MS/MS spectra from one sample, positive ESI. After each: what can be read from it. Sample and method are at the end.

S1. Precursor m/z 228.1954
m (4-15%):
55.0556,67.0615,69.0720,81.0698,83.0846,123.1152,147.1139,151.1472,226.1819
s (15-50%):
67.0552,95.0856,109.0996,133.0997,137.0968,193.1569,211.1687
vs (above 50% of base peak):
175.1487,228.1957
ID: Ion formula C13H26NO2+; adduct and structure open. tR 201 s.
Fragment ions: 228.1957 precursor; 211.1687 C13H23O2+ loss of NH3; 175.1487 C13H19+ loss of 2 H2O + NH3; 151.1472 C11H19+ loss of C2H7NO2; 95.0856 C7H11+; 83.0846 C6H11+; 81.0698 C6H9+; 67.0552 C5H7+

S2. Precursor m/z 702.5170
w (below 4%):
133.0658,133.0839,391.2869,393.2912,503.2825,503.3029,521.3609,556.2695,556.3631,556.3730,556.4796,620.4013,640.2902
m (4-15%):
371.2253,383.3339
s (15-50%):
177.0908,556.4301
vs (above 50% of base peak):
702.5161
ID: [M+H]+ of C39H67N5O6: Soblidotin, CCC(C)C(C(CC(=O)N1CCCC1C(OC)C(C)C(=O)NCCc1ccccc1)OC)N(C)C(=O)C(NC(=O)C(C(C)C)N(C)C)C(C)C, or an isomer much like it. tR 221 s.
Possible structures for C39H67N5O6 [M+H]+ (probability): Soblidotin, CCC(C)C(C(CC(=O)N1CCCC1C(OC)C(C)C(=O)NCCc1ccccc1)OC)N(C)C(=O)C(NC(=O)C(C(C)C)N(C)C)C(C)C, p=14%; not listed, p=86%
Fragment ions: 702.5161 precursor; 556.4796 C30H62N5O4+; 556.4301 C30H58N3O6+; 556.3730 C32H50N3O5+; 371.2253 C26H29NO+•; 177.0908 C11H13O2+

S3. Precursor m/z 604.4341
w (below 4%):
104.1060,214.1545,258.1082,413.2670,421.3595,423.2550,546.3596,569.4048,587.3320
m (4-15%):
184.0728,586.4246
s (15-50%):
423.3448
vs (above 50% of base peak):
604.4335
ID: LPC 24:2, C32H62NO7P, [M+H]+; lysophosphatidylcholine by its class-specific fragments. tR 223 s.
Fragment ions: 604.4335 precursor; 586.4246 C32H61NO6P+ loss of H2O; 423.3448 C26H47O4+; 413.2670 C19H42O7P+; 184.0728 C5H15NO4P+; 104.1060 C5H14NO+

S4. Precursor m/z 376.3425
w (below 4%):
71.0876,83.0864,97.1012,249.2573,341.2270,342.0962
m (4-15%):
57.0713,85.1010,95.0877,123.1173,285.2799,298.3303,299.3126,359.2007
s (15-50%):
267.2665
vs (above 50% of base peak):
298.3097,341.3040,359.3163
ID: Ion formula C21H46NO4+; adduct and structure open. Class: Glycerolipids. tR 224 s.
Fragment ions: 359.3163 C21H43O4+ loss of NH3; 341.3040 C21H41O3+ loss of H2O + NH3; 298.3097 C19H40NO+ loss of C2H6O3; 285.2799 C18H37O2+ loss of C3H9NO2; 267.2665 C18H35O+; 123.1173 C9H15+; 85.1010 C6H13+

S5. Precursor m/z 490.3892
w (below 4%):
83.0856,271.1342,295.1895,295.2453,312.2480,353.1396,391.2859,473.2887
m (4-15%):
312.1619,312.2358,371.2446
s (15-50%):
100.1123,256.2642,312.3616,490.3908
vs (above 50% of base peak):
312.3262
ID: Ion formula C30H52NO4+; adduct and structure open. Class: Steroids and steroid derivatives. tR 227 s.
Possible structures for C30H51NO4 [M+H]+ (probability): CC(CCC(=O)NC1CCCCC1)C1CCC2C3C(O)CC4CC(O)CCC4(C)C3CC(O)C12C, p=17%; CC(CCC(=O)NC1CCCCC1)C1CCC2C3C(O)C(O)C4CC(O)CCC4(C)C3CCC12C (in silico), p=3%; not listed, p=80%
Fragment ions: 490.3908 precursor; 312.3616 C21H46N+; 312.3262 C20H42NO+; 256.2642 C16H34NO+; 100.1123 C6H14N+

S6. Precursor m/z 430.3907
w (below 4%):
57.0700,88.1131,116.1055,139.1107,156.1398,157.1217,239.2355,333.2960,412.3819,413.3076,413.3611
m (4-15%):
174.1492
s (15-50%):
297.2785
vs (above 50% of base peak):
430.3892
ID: Ion formula C25H52NO4+; adduct and structure open. May be an in-source fragment. tR 239 s.
Fragment ions: 430.3892 precursor; 413.3611 C25H49O4+ loss of NH3; 297.2785 C19H37O2+; 239.2355 C16H31O+; 174.1492 C9H20NO2+

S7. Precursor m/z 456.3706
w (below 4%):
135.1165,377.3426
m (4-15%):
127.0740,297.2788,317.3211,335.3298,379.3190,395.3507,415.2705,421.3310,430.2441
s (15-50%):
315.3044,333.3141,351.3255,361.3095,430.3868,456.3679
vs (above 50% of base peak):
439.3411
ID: C26H50NO5+; most likely C26H46O5 as [M+NH4]+. No structure assigned. tR 240 s.
Possible structures for C26H46O5 [M+NH4]+ (probability): CCCCCCCCCCCCCCCCCC=C1CC(CO)(COC(C)=O)OC1=O, p=46%; not listed, p=54%
Fragment ions: 456.3679 precursor; 439.3411 C26H47O5+ loss of NH3; 421.3310 C26H45O4+ loss of H2O + NH3; 395.3507 C25H47O3+ loss of CH3NO2; 379.3190 C24H43O3+ loss of C2H7NO2; 361.3095 C24H41O2+ loss of C2H9NO3; 351.3255 C23H43O2+; 335.3298 C23H43O+; 333.3141 C23H41O+; 317.3211 C23H41+; 315.3044 C23H39+; 297.2788 C19H37O2+

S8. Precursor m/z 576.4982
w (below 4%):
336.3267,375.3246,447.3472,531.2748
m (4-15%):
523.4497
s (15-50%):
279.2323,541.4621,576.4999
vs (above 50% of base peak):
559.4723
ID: C36H66NO4+; most likely C36H62O4 as [M+NH4]+. No structure assigned. tR 259 s.
Fragment ions: 576.4999 precursor; 559.4723 C36H63O4+ loss of NH3; 541.4621 C36H61O3+ loss of H2O + NH3; 523.4497 C36H59O2+ loss of 2 H2O + NH3; 279.2323 C18H31O2+

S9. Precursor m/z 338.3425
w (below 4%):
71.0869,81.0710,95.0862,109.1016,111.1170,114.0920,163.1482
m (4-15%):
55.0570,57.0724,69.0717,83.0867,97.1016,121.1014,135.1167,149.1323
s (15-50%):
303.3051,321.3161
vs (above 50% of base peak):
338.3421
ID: Ion formula C22H44NO+; adduct and structure open. Class: Fatty Acyls. tR 271 s.
Fragment ions: 338.3421 precursor; 321.3161 C22H41O+ loss of NH3; 303.3051 C22H39+ loss of H2O + NH3; 163.1482 C12H19+; 149.1323 C11H17+; 135.1167 C10H15+; 121.1014 C9H13+; 114.0920 C6H12NO+; 111.1170 C8H15+; 109.1016 C8H13+; 97.1016 C7H13+; 95.0862 C7H11+

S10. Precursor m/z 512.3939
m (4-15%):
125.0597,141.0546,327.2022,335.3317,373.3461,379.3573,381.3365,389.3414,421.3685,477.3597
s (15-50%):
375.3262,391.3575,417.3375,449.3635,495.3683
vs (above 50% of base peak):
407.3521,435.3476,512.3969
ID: C29H54NO6+; most likely C29H50O6 as [M+NH4]+. No structure assigned. tR 296 s.
Fragment ions: 512.3969 precursor; 495.3683 C29H51O6+ loss of NH3; 477.3597 C29H49O5+ loss of H2O + NH3; 449.3635 C28H49O4+ loss of CH5NO2; 435.3476 C27H47O4+ loss of C2H7NO2; 421.3685 C27H49O3+ loss of C2H5NO3; 417.3375 C27H45O3+ loss of C2H9NO3; 407.3521 C26H47O3+; 391.3575 C26H47O2+; 389.3414 C26H45O2+; 381.3365 C24H45O3+; 379.3573 C25H47O2+; 375.3262 C25H43O2+; 373.3461 C26H45O+; 335.3317 C23H43O+; 327.2022 C17H29NO5+•; 141.0546 C7H9O3+; 125.0597 C7H9O2+

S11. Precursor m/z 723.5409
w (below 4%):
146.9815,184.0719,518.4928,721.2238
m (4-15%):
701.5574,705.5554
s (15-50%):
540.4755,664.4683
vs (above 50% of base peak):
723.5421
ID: Lipid SM 34:2;O2 (C39H77N2O6P, [M+Na]+); chains and positions are not fixed. tR 319 s.
Fragment ions: 723.5421 precursor; 664.4683 C36H68NNaO6P+ loss of C3H9N

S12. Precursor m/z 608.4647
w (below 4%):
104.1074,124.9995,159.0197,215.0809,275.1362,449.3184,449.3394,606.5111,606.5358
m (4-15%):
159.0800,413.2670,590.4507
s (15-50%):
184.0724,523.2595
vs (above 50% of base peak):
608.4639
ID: LPC 24:0, C32H66NO7P, [M+H]+; lysophosphatidylcholine by its class-specific fragments. tR 321 s.
Fragment ions: 608.4639 precursor; 590.4507 C32H65NO6P+ loss of H2O; 413.2670 C19H42O7P+; 184.0724 C5H15NO4P+; 159.0800 C11H11O+; 159.0197 C6H8O3P+; 104.1074 C5H14NO+

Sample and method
Sample origin: Mus musculus
Study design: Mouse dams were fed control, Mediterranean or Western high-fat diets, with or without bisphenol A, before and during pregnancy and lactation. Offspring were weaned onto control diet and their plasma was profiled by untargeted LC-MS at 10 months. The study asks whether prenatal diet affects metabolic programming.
Treatment: maternal control diet plus BPA
Time: 10 months
Material: plasma
Title: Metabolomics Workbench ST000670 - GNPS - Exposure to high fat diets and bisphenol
